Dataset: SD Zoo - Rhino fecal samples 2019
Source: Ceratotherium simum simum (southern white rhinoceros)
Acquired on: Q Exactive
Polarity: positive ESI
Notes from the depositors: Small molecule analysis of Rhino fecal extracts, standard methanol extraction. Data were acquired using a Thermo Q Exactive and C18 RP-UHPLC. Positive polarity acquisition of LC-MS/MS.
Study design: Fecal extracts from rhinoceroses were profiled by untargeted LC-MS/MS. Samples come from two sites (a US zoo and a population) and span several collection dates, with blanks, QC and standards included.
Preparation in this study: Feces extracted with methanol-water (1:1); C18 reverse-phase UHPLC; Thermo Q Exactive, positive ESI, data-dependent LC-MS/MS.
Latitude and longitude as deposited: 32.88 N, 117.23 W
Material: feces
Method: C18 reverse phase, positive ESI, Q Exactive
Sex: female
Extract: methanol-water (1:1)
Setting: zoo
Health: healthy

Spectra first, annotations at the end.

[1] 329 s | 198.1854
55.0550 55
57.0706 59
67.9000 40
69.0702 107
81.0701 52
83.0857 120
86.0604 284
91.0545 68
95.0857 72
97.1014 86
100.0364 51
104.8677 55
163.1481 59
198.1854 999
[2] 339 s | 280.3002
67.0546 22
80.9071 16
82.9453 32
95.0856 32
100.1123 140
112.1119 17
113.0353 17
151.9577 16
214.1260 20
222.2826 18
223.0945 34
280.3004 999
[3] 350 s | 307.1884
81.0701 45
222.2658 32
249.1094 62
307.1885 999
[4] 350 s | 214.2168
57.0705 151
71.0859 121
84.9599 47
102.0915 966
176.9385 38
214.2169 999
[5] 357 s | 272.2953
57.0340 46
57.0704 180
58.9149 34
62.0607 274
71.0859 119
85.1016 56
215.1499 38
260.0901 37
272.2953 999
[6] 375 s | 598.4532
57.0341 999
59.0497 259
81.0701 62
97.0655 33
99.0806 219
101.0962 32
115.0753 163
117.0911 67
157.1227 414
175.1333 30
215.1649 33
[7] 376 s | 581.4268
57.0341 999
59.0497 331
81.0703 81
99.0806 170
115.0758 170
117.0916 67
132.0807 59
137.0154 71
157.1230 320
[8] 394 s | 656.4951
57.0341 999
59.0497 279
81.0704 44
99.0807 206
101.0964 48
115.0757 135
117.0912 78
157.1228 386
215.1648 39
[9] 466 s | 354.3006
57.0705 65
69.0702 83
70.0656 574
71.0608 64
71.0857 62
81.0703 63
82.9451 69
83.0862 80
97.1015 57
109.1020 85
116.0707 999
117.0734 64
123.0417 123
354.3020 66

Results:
1 (198.1854): Ion C12H24NO+, likely [M+H]+ of C12H23NO; structure open.
Peaks:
55.0550 = C4H7+
57.0706 = C4H9+
69.0702 = C5H9+
81.0701 = C6H9+
83.0857 = C6H11+
86.0604 = C4H8NO+
91.0545 = C7H7+
95.0857 = C7H11+
97.1014 = C7H13+
163.1481 = C12H19+ loss of H2O + NH3
198.1854 = precursor
2 (280.3002): The ion is C19H38N+.
Peaks:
67.0546 = C5H7+
95.0856 = C7H11+
100.1123 = C6H14N+
112.1119 = C7H14N+
280.3004 = precursor
Structure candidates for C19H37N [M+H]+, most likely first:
3-nonyl-5-propyl-2,3,5,6,7,8-hexahydro-1H-pyrrolizine, CCCCCCCCCC1CCC2CCC(CCC)N12 (0.12)
not listed (0.88)
3 (307.1884): The ion is C16H28NaO4+. Estimated probability 0.92.
Peaks:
81.0701 = C6H9+
249.1094 = C12H18NaO4+ loss of C4H10
307.1885 = precursor
4 (214.2168): Ion C13H28NO+, likely [M+H]+ of C13H27NO; structure open.
Peaks:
57.0705 = C4H9+
71.0859 = C5H11+
102.0915 = C5H12NO+
214.2169 = precursor
Structure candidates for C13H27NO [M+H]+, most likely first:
N-octylpentanamide, CCCCCCCCNC(=O)CCCC (0.10)
not listed (0.90)
5 (272.2953): The ion is C17H38NO+. Estimated probability 1.00.
Peaks:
57.0340 = C3H5O+
57.0704 = C4H9+
62.0607 = C2H8NO+
71.0859 = C5H11+
85.1016 = C6H13+
272.2953 = precursor
6 (598.4532): Ion C30H64NO10+, likely [M+NH4]+ of C30H60O10; structure open. Likely class: Organooxygen compounds. Estimated probability 0.95.
Peaks:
57.0341 = C3H5O+
59.0497 = C3H7O+
81.0701 = C6H9+
99.0806 = C6H11O+
115.0753 = C6H11O2+
117.0911 = C6H13O2+
157.1227 = C9H17O2+
Structure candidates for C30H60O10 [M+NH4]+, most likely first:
C=CCOCC(C)OCC(C)OCC(C)OCC(C)OCC(C)OCC(C)OCC(C)OCC(C)OCC(C)O (in silico) (0.18)
C=CCOC(C)COC(C)COC(C)COC(C)COC(C)COC(C)COC(C)COC(C)COC(C)CO (in silico) (0.05)
not listed (0.77)
7 (581.4268): The ion is C30H61O10+. Likely class: Organooxygen compounds.
Peaks:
57.0341 = C3H5O+
59.0497 = C3H7O+
81.0703 = C6H9+
99.0806 = C6H11O+
115.0758 = C6H11O2+
117.0916 = C6H13O2+
157.1230 = C9H17O2+
8 (656.4951): Ion C33H70NO11+, likely [M+NH4]+ of C33H66O11; structure open. Likely class: Organooxygen compounds.
Peaks:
57.0341 = C3H5O+
59.0497 = C3H7O+
81.0704 = C6H9+
99.0807 = C6H11O+
101.0964 = C6H13O+
115.0757 = C6H11O2+
117.0912 = C6H13O2+
157.1228 = C9H17O2+
Structure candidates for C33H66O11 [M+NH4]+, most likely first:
C=CCOCC(C)OCC(C)OCC(C)OCC(C)OCC(C)OCC(C)OCC(C)OCC(C)OCC(C)OCC(C)O (in silico) (0.10)
C=CCOC(C)COC(C)COC(C)COC(C)COC(C)COC(C)COC(C)COC(C)COC(C)COC(C)CO (in silico) (0.08)
CCC(C)(C)C(=O)OCC(C)OCC(C)OCC(C)OCC(C)OCC(C)OCC(C)OCC(C)OCC(C)OCC(C)O (0.03)
C=CCOCCCOCCCOCCCOCCCOCCCOCCCOCCCOCCCOCCCOCC(C)O (0.03)
not listed (0.76)
9 (354.3006): The ion is C21H40NO3+. Likely class: Carboxylic acids and derivatives. Estimated probability 1.00.
Peaks:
57.0705 = C4H9+
69.0702 = C5H9+
70.0656 = C4H8N+
71.0857 = C5H11+
81.0703 = C6H9+
83.0862 = C6H11+
97.1015 = C7H13+
109.1020 = C8H13+
116.0707 = C5H10NO2+
354.3020 = precursor
